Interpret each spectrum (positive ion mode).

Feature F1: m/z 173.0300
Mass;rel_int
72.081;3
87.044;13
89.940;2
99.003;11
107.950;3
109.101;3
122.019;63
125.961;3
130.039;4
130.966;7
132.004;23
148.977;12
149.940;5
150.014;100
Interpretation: No confident match or formula. RT = 3.8 min

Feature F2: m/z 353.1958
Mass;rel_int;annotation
93.070;8;C7H9+
95.086;8;C7H11+
105.070;7;C8H9+
107.085;55;C8H11+
121.101;10;C9H13+
137.096;7;C9H13O+
141.091;8;C8H13O2+
145.101;7;C11H13+
149.096;17;C10H13O+
153.091;18;C9H13O2+
155.107;7;C9H15O2+ (loss of C10H14O4)
159.117;7;C12H15+ (loss of C7H14O6)
167.107;100;C10H15O2+ (loss of C9H14O4)
168.110;10;
261.185;11;C17H25O2+ (loss of C2H4O4)
289.180;21;C18H25O3+ (loss of CH2O2 + H2O)
291.195;8;C18H27O3+ (loss of CH2O3)
305.210;8;
307.190;30;C18H27O4+ (loss of CH2O2)
317.174;7;C19H25O4+ (loss of 2 H2O)
317.211;9;
335.184;11;
Interpretation: Ion C19H29O6+, likely [M+H]+ of C19H28O6; structure open. RT = 3.8 min

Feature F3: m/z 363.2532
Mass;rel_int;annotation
81.070;11;C6H9+
95.086;11;C7H11+
105.070;21;C8H9+
107.085;13;C8H11+
121.101;15;C9H13+
131.086;13;C10H11+
133.101;20;C10H13+
145.101;18;C11H13+
147.117;15;C11H15+
159.117;50;C12H15+
161.133;19;C12H17+
173.132;16;C13H17+ (loss of C9H18O4)
199.148;10;C15H19+ (loss of C7H16O4)
253.195;53;
271.205;32;
281.225;20;C21H29+ (loss of CH6O4)
299.236;24;
309.221;25;C22H29O+ (loss of 3 H2O)
327.232;100;C22H31O2+ (loss of 2 H2O)
328.235;12;
345.243;67;C22H33O3+ (loss of H2O)
363.253;12;precursor
Interpretation: Level 3: related to the [M+H]+ ion of Digitoxigenin, CC12CCC(O)CC1CCC1C2CCC2(C)C(C3=CC(=O)OC3)CCC12O, with -C (-12.0000 Da). That gives C22H34O4 ([M+H]+). The scaffold is a hypothesis. RT = 4.2 min

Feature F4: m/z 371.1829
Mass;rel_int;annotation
81.070;4;C6H9+
95.086;6;C7H11+
105.070;3;
107.085;4;
145.101;5;C11H13+
157.101;6;C12H13+
159.117;5;C12H15+
171.117;4;
183.117;3;
185.133;4;
197.133;4;C15H17+ (loss of C5H11NaO5)
209.132;3;
211.148;13;C16H19+ (loss of C4H9NaO5)
229.160;3;
252.186;5;
253.195;4;
270.198;3;
335.237;11;
353.173;100;C20H26NaO4+ (loss of H2O)
353.244;28;
354.176;12;
371.183;61;precursor
Interpretation: Ion C20H28NaO5+, likely [M+Na]+ of C20H28O5; structure open. RT = 4.0 min

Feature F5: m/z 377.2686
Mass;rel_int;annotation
81.070;13;C6H9+
93.070;8;C7H9+
95.086;11;C7H11+
105.070;21;C8H9+
107.086;13;C8H11+
109.101;8;C8H13+
121.101;16;C9H13+
131.085;10;C10H11+
133.101;24;C10H13+
135.117;9;C10H15+
145.101;14;C11H13+
147.117;13;C11H15+
159.117;55;C12H15+
161.133;18;C12H17+
173.133;13;C13H17+
199.148;16;C15H19+ (loss of C8H18O4)
281.225;12;
299.237;10;C21H31O+ (loss of C2H6O3)
323.237;28;C23H31O+ (loss of 3 H2O)
341.248;100;C23H33O2+ (loss of 2 H2O)
342.253;13;
359.258;50;C23H35O3+ (loss of H2O)
Interpretation: Ion formula C23H37O4+; adduct and structure open. Class: Steroids and steroid derivatives. RT = 4.3 min

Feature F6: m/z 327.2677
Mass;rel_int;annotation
81.070;9;C6H9+
93.070;8;C7H9+
95.085;12;C7H11+
105.070;8;C8H9+
107.086;18;C8H11+
109.101;8;C8H13+
119.085;10;C9H11+
121.101;9;C9H13+
147.117;23;C11H15+ (loss of C12H20O)
149.132;13;C11H17+ (loss of C12H18O)
159.117;5;C12H15+ (loss of C11H20O)
161.132;16;C12H17+ (loss of C11H18O)
163.148;5;C12H19+ (loss of C11H16O)
199.147;4;
201.164;14;C15H21+ (loss of C8H14O)
213.164;8;C16H21+ (loss of C7H14O)
215.179;94;C16H23+ (loss of C7H12O)
216.183;11;
227.180;5;C17H23+ (loss of C6H12O)
309.257;32;C23H33+ (loss of H2O)
310.259;3;
327.268;100;precursor
Interpretation: Ion formula C23H35O+; adduct and structure open. Class: Steroids and steroid derivatives. RT = 5.2 min

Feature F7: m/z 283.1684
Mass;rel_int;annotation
81.070;7;C6H9+
93.070;24;C7H9+ (loss of C12H14O2)
95.085;24;C7H11+ (loss of C12H12O2)
105.069;7;C8H9+ (loss of C11H14O2)
109.101;9;C8H13+ (loss of C11H10O2)
119.086;13;C9H11+ (loss of C10H12O2)
131.086;90;C10H11+ (loss of C9H12O2)
133.102;7;C10H13+ (loss of C9H10O2)
143.086;9;C11H11+ (loss of C8H12O2)
155.085;7;C12H11+ (loss of C7H12O2)
169.101;7;C13H13+ (loss of C6H10O2)
181.101;31;C14H13+ (loss of C5H10O2)
183.118;10;C14H15+ (loss of C5H8O2)
195.117;7;C15H15+ (loss of C4H8O2)
197.132;7;C15H17+ (loss of C4H6O2)
209.133;11;C16H17+ (loss of C3H6O2)
222.109;22;
222.141;38;C17H18+•
231.115;10;
237.164;99;C18H21+ (loss of CH2O2)
268.144;18;
283.170;100;precursor
Interpretation: Ion formula C19H23O2+; adduct and structure open. RT = 4.4 min

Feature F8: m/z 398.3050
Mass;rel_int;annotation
81.070;16;C6H9+
93.070;9;C7H9+
95.086;15;C7H11+
107.085;10;C8H11+
109.101;16;C8H13+
119.086;7;C9H11+
121.101;15;C9H13+
133.101;10;C10H13+
135.117;18;C10H15+
147.117;11;C11H15+
149.133;12;C11H17+
161.133;12;C12H17+
175.148;7;C13H19+
189.164;6;C14H21+
215.180;31;C16H23+ (loss of C10H17NO2)
221.153;8;C14H21O2+ (loss of C12H19N)
247.169;13;C16H23O2+ (loss of C10H17N)
261.185;6;C17H25O2+ (loss of C9H15N)
275.200;7;C18H27O2+ (loss of C8H13N)
339.269;8;C24H35O+ (loss of C2H5NO)
357.279;100;C24H37O2+ (loss of C2H3N)
358.283;18;
Interpretation: Best ion formula, uncertain: C26H40NO2+. RT = 5.3 min

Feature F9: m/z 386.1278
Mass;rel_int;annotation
93.070;1;
95.086;1;
106.065;5;C7H8N+
108.044;4;C6H6NO+
155.086;1;
156.011;10;C6H6NO2S+
157.048;1;
202.098;3;C11H12N3O+ (loss of C7H8N2O2S)
215.093;4;C11H11N4O+ (loss of C7H9NO2S)
229.108;46;C12H13N4O+ (loss of C6H7NO2S)
230.116;20;C12H14N4O+•
231.124;24;C12H15N4O+ (loss of C6H5NO2S)
232.128;1;
245.103;1;
293.070;4;C12H13N4O3S+ (loss of C6H7N)
311.081;3;
311.201;3;
320.152;4;
333.219;1;
351.232;1;
369.244;10;
386.128;100;precursor
Interpretation: Ion C18H20N5O3S+, likely [M+H]+ of C18H19N5O3S; structure open. Class: Benzene and substituted derivatives. RT = 5.1 min

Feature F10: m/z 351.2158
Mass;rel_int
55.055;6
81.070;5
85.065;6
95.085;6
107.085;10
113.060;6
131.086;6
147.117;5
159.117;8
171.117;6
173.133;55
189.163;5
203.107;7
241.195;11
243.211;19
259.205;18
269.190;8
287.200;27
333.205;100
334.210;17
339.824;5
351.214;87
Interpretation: Not annotated. RT = 4.9 min

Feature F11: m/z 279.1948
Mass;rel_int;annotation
81.070;36;C6H9+ (loss of C11H18O3)
83.086;3;
95.086;5;C7H11+ (loss of C10H16O3)
105.070;6;C8H9+ (loss of C9H18O3)
107.086;6;C8H11+ (loss of C9H16O3)
113.964;5;
121.101;5;C9H13+ (loss of C8H14O3)
133.101;17;C10H13+ (loss of C7H14O3)
145.101;7;C11H13+ (loss of C6H14O3)
147.117;5;C11H15+ (loss of C6H12O3)
149.023;9;
149.132;9;C11H17+ (loss of C6H10O3)
151.112;7;C10H15O+ (loss of C7H12O2)
159.117;17;C12H15+ (loss of C5H12O3)
179.107;7;C11H15O2+ (loss of C6H12O)
215.180;100;C16H23+ (loss of CH2O2 + H2O)
216.183;11;
217.118;7;
225.165;7;C17H21+ (loss of 3 H2O)
233.190;7;C16H25O+ (loss of CH2O2)
243.174;14;C17H23O+ (loss of 2 H2O)
261.184;31;C17H25O2+ (loss of H2O)
Interpretation: Ion C17H27O3+, likely [M+H]+ of C17H26O3; structure open. RT = 4.1 min

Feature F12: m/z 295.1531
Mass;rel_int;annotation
57.070;100;C4H9+
58.074;2;
67.055;11;C5H7+
81.070;3;
83.086;2;
109.101;21;C8H13+ (loss of C8H10O5)
123.044;36;C7H7O2+ (loss of C9H16O3)
127.112;52;C8H15O+ (loss of C8H8O4)
128.115;3;
151.039;31;C8H7O3+ (loss of C8H16O2)
163.039;2;
165.054;2;
179.034;3;
181.050;9;C9H9O4+ (loss of C7H14O)
249.148;84;C15H21O3+ (loss of CH2O2)
250.152;9;
277.143;50;C16H21O4+ (loss of H2O)
278.146;5;
Interpretation: Ion C16H23O5+, likely [M+H]+ of C16H22O5; structure open. Class: Organooxygen compounds. RT = 4.9 min.
Structure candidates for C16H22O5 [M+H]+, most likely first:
  Cytosporone A, CCCCCCCC(=O)c1c(O)cc(O)cc1CC(=O)O (30%)
  none of these (70%)

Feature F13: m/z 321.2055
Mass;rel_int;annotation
81.070;14;C6H9+
95.086;16;C7H11+
99.081;56;C6H11O+
105.070;14;C8H9+
107.086;24;C8H11+
127.075;81;C7H11O2+ (loss of C12H18O2)
145.101;19;C11H13+ (loss of C8H16O4)
147.117;22;C11H15+ (loss of C8H14O4)
149.096;19;C10H13O+ (loss of C9H16O3)
149.133;20;C11H17+ (loss of C8H12O4)
159.117;17;C12H15+ (loss of C7H14O4)
171.117;35;C13H15+ (loss of C6H14O4)
177.127;37;C12H17O+ (loss of C7H12O3)
187.148;19;C14H19+ (loss of C5H10O4)
189.127;29;C13H17O+ (loss of C6H12O3)
223.133;15;C13H19O3+ (loss of C6H10O)
229.195;20;C17H25+ (loss of C2H4O4)
257.190;100;C18H25O+ (loss of CH2O2 + H2O)
258.193;16;
275.200;47;C18H27O2+ (loss of CH2O2)
303.194;25;
321.206;80;precursor
Interpretation: Ion formula C19H29O4+; adduct and structure open. RT = 4.7 min

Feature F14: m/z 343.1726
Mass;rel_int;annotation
81.070;18;C6H9+
95.086;28;C7H11+
99.080;7;C6H11O+
105.034;7;C7H5O+
107.085;33;C8H11+
109.101;33;C8H13+
121.101;7;C9H13+
125.096;20;C8H13O+
129.070;22;C10H9+
133.101;22;C10H13+
135.117;8;C10H15+
153.091;9;C9H13O2+ (loss of C6H15NaO5)
155.107;7;C9H15O2+ (loss of C6H13NaO5)
177.073;75;
193.101;18;
235.147;7;
240.233;8;
249.163;68;
250.170;20;
296.175;7;
297.167;80;C14H26NaO5+ (loss of CH2O2)
343.173;100;precursor
Interpretation: Ion formula C15H28NaO7+; adduct and structure open. This ion alone may not settle the call. RT = 4.9 min

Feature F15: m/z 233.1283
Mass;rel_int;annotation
73.028;1;C3H5O2+ (loss of C10H12N2)
83.886;1;
84.960;2;
87.044;14;C4H7O2+ (loss of C9H10N2)
141.184;1;
150.092;5;C9H12NO+ (loss of C4H5NO)
163.087;2;C9H11N2O+ (loss of C4H6O)
164.107;2;C10H14NO+ (loss of C3H3NO)
171.010;1;
172.097;3;
174.092;3;C11H12NO+ (loss of C2H5NO)
190.110;3;C11H14N2O+•
191.118;20;C11H15N2O+ (loss of C2H2O)
192.102;6;C11H14NO2+ (loss of C2H3N)
210.950;2;
215.118;2;C13H15N2O+ (loss of H2O)
233.129;100;precursor
Interpretation: Best ion formula, uncertain: C13H17N2O2+. RT = 5.0 min

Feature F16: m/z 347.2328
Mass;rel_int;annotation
123.055;2;C6H7N2O+
130.065;4;C9H8N+
136.063;3;C7H8N2O+•
146.060;2;C9H8NO+
149.071;10;C8H9N2O+ (loss of C12H22O2)
150.055;1;C8H8NO2+ (loss of C12H23NO)
159.068;2;C10H9NO+•
161.071;2;C9H9N2O+ (loss of C11H22O2)
174.055;2;C10H8NO2+ (loss of C10H23NO)
175.087;6;C10H11N2O+ (loss of C10H20O2)
192.065;8;C10H10NO3+ (loss of C10H21N)
208.085;2;C10H12N2O3+•
209.092;2;C10H13N2O3+ (loss of C10H18)
218.081;15;C12H12NO3+ (loss of C8H19N)
221.092;13;C11H13N2O3+ (loss of C9H18)
230.190;1;C16H24N+ (loss of C4H7NO3)
244.206;3;C17H26N+ (loss of C3H5NO3)
270.185;4;C18H24NO+ (loss of C2H7NO2)
287.211;7;C18H27N2O+ (loss of C2H4O2)
329.221;2;
330.206;6;C20H28NO3+ (loss of NH3)
347.233;100;precursor
Interpretation: Ion C20H31N2O3+, likely [M+H]+ of C20H30N2O3; structure open. RT = 5.0 min

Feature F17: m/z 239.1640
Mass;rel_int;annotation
67.055;12;C5H7+ (loss of C9H16O3)
71.086;10;C5H11+ (loss of C9H12O3)
81.070;12;C6H9+ (loss of C8H14O3)
87.044;55;C4H7O2+ (loss of C10H16O)
95.086;24;C7H11+ (loss of C7H12O3)
97.065;36;C6H9O+ (loss of C8H14O2)
109.101;14;C8H13+ (loss of C6H10O3)
113.060;27;C6H9O2+ (loss of C8H14O)
119.085;24;C9H11+ (loss of C5H12O3)
121.101;14;C9H13+ (loss of C5H10O3)
123.081;29;C8H11O+ (loss of C6H12O2)
125.060;10;C7H9O2+ (loss of C7H14O)
137.096;11;C9H13O+ (loss of C5H10O2)
158.081;13;
161.133;21;C12H17+ (loss of C2H6O3)
172.097;65;
175.149;13;C13H19+ (loss of CH2O2 + H2O)
193.159;100;C13H21O+ (loss of CH2O2)
203.143;22;C14H19O+ (loss of 2 H2O)
205.099;34;
221.153;83;C14H21O2+ (loss of H2O)
239.162;48;precursor
Interpretation: Ion formula C14H23O3+; adduct and structure open. RT = 3.8 min.
Structure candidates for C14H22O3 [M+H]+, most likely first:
  3,4-Dimethyl-5-pentyl-2-furanpropanoic acid, CCCCCc1oc(CCC(=O)O)c(C)c1C (6%)
  none of these (94%)

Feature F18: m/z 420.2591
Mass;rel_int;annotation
53.939;4;
67.055;8;C5H7+
81.070;9;C6H9+
95.085;5;C7H11+
97.101;12;C7H13+
107.086;20;C8H11+
109.101;9;C8H13+
111.081;5;C7H11O+
119.085;6;C9H11+
125.096;36;C8H13O+
155.107;26;C9H15O2+
159.117;6;C12H15+
171.101;7;C9H15O3+
173.117;82;C9H17O3+
187.133;100;C10H19O3+
189.112;57;C9H17O4+
192.976;5;
Interpretation: Ion C20H38NO8+, likely [M+NH4]+ of C20H34O8; structure open. RT = 5.4 min

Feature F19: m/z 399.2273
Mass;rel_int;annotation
55.055;3;
83.086;4;
107.049;23;C7H7O+
108.081;17;C7H10N+
126.091;6;C7H12NO+
150.091;17;C9H12NO+
166.086;3;
167.094;2;
168.102;100;C9H14NO2+
169.106;4;
180.102;5;C10H14NO2+
214.123;14;C14H16NO+ (loss of C9H15NO3)
233.165;2;
256.133;5;C16H18NO2+ (loss of C7H13NO2)
274.143;55;C16H20NO3+ (loss of C7H11NO)
275.146;5;
275.175;19;C16H23N2O2+ (loss of C7H8O2)
293.185;31;C16H25N2O3+ (loss of C7H6O)
294.190;3;
339.207;5;C21H27N2O2+ (loss of C2H4O2)
399.230;13;precursor
Interpretation: Ion C23H31N2O4+, likely [M+H]+ of C23H30N2O4; structure open. RT = 4.6 min

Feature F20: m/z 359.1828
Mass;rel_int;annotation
81.070;2;C6H9+
83.085;1;C6H11+
95.085;2;C7H11+
97.101;1;C7H13+
107.086;1;C8H11+
109.101;1;C8H13+
109.862;1;
111.080;1;C7H11O+
119.085;1;C9H11+
121.102;2;C9H13+
135.117;1;C10H15+
147.117;1;C11H15+
165.103;1;
225.160;1;
341.173;15;C19H26NaO4+ (loss of H2O)
359.183;100;precursor
Interpretation: Ion C19H28NaO5+, likely [M+Na]+ of C19H28O5; structure open. RT = 4.9 min

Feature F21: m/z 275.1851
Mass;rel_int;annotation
81.070;16;C6H9+ (loss of C8H18O5)
91.054;15;C7H7+ (loss of C7H20O5)
93.070;5;C7H9+ (loss of C7H18O5)
95.085;6;C7H11+ (loss of C7H16O5)
105.070;9;C8H9+ (loss of C6H18O5)
119.085;21;C9H11+ (loss of C5H16O5)
121.101;6;C9H13+ (loss of C5H14O5)
131.085;6;C10H11+ (loss of C4H16O5)
133.101;18;C10H13+ (loss of C4H14O5)
147.117;88;C11H15+ (loss of C3H12O5)
157.101;19;C12H13+ (loss of C2H14O5)
165.127;25;C11H17O+ (loss of C3H10O4)
175.112;57;C12H15O+ (loss of C2H12O4)
193.122;100;C12H17O2+ (loss of C2H10O3)
210.950;15;
211.133;18;C12H19O3+ (loss of C2H8O2)
214.111;9;
223.117;23;
225.149;33;C13H21O3+ (loss of CH6O2)
228.961;7;
229.928;6;
232.122;7;
Interpretation: Ion C14H27O5+, likely [M+H]+ of C14H26O5; structure open. Class: Fatty Acyls. RT = 4.8 min.
Structure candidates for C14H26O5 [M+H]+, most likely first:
  dimethyl 3-hydroxydodecanedioate, COC(=O)CCCCCCCCC(O)CC(=O)OC (18%)
  none of these (82%)

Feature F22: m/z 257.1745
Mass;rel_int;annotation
57.034;21;C3H5O+
81.070;15;C6H9+ (loss of C8H16O4)
85.065;6;C5H9O+ (loss of C9H16O3)
95.086;18;C7H11+ (loss of C7H14O4)
101.060;15;C5H9O2+ (loss of C9H16O2)
105.070;6;C8H9+ (loss of C6H16O4)
109.101;16;C8H13+ (loss of C6H12O4)
111.081;6;C7H11O+ (loss of C7H14O3)
113.096;6;C7H13O+ (loss of C7H12O3)
119.085;31;C9H11+ (loss of C5H14O4)
121.101;100;C9H13+ (loss of C5H12O4)
129.055;5;C6H9O3+ (loss of C8H16O)
133.101;28;C10H13+ (loss of C4H12O4)
140.069;6;
147.117;8;C11H15+ (loss of C3H10O4)
175.148;96;C13H19+ (loss of CH6O4)
176.152;7;
193.159;15;C13H21O+ (loss of CH2O2 + H2O)
211.170;13;C13H23O2+ (loss of CH2O2)
224.124;7;
239.165;6;C14H23O3+ (loss of H2O)
257.174;6;precursor
Interpretation: Ion C14H25O4+, likely [M+H]+ of C14H24O4; structure open. RT = 4.3 min

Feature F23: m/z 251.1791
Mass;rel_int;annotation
153.070;2;
167.086;23;C13H11+ (loss of C6H12)
168.089;2;
179.085;2;
180.093;3;
181.101;6;C14H13+ (loss of C5H10)
193.102;3;
194.109;2;
208.125;7;
209.132;75;C16H17+ (loss of C3H6)
210.136;7;
251.179;100;precursor
Interpretation: Ion formula C19H23+; adduct and structure open. RT = 4.1 min

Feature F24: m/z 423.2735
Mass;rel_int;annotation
81.070;17;C6H9+
93.070;12;C7H9+
95.085;21;C7H11+
107.085;13;C8H11+
145.102;19;C11H13+
147.117;12;C11H15+
197.132;16;C15H17+
211.148;15;C16H19+
223.148;11;
243.138;41;
247.169;12;C16H23O2+ (loss of C8H16O4)
305.225;26;
323.236;30;C23H31O+ (loss of CH8O5)
333.221;23;C24H29O+ (loss of H10O5)
341.247;16;C23H33O2+ (loss of CH6O4)
351.232;85;C24H31O2+ (loss of H8O4)
352.235;17;
369.243;100;C24H33O3+ (loss of 3 H2O)
370.246;21;
387.253;55;C24H35O4+ (loss of 2 H2O)
388.256;13;
405.265;22;
Interpretation: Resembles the [M+H]+ spectrum of 3-alpha-7-beta-12-keto (CC(CCC(=O)O)C1CCC2C3C(O)CC4CC(O)CCC4(C)C3CC(=O)C12C, m/z 407.2792); the precursor differs by +O. Likely C24H38O6, observed as [M+H]+. Treat the relationship as a lead only. RT = 4.2 min

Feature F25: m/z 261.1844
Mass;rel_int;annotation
81.070;14;C6H9+ (loss of C11H16O2)
83.086;6;C6H11+ (loss of C11H14O2)
95.086;5;C7H11+ (loss of C10H14O2)
105.070;7;C8H9+ (loss of C9H16O2)
107.086;7;C8H11+ (loss of C9H14O2)
119.085;4;C9H11+ (loss of C8H14O2)
121.101;7;C9H13+ (loss of C8H12O2)
133.101;16;C10H13+ (loss of C7H12O2)
145.101;11;C11H13+ (loss of C6H12O2)
147.117;9;C11H15+ (loss of C6H10O2)
151.112;4;C10H15O+ (loss of C7H10O)
159.117;37;C12H15+ (loss of C5H10O2)
173.132;6;C13H17+ (loss of C4H8O2)
179.107;6;C11H15O2+ (loss of C6H10)
193.122;4;C12H17O2+ (loss of C5H8)
205.122;5;C13H17O2+ (loss of C4H8)
215.180;100;C16H23+ (loss of CH2O2)
216.183;8;
225.164;7;C17H21+ (loss of 2 H2O)
229.143;5;
243.174;11;C17H23O+ (loss of H2O)
261.185;40;precursor
Interpretation: Ion formula C17H25O2+; adduct and structure open. RT = 4.1 min

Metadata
Organism or sample type: Mus musculus
Acquired on: Q Exactive
Preparation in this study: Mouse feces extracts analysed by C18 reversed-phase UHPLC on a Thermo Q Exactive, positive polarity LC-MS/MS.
Material: feces
Genotype: wild type
Medium: low-fat diet
Title: SEED - Fpr1
Accession: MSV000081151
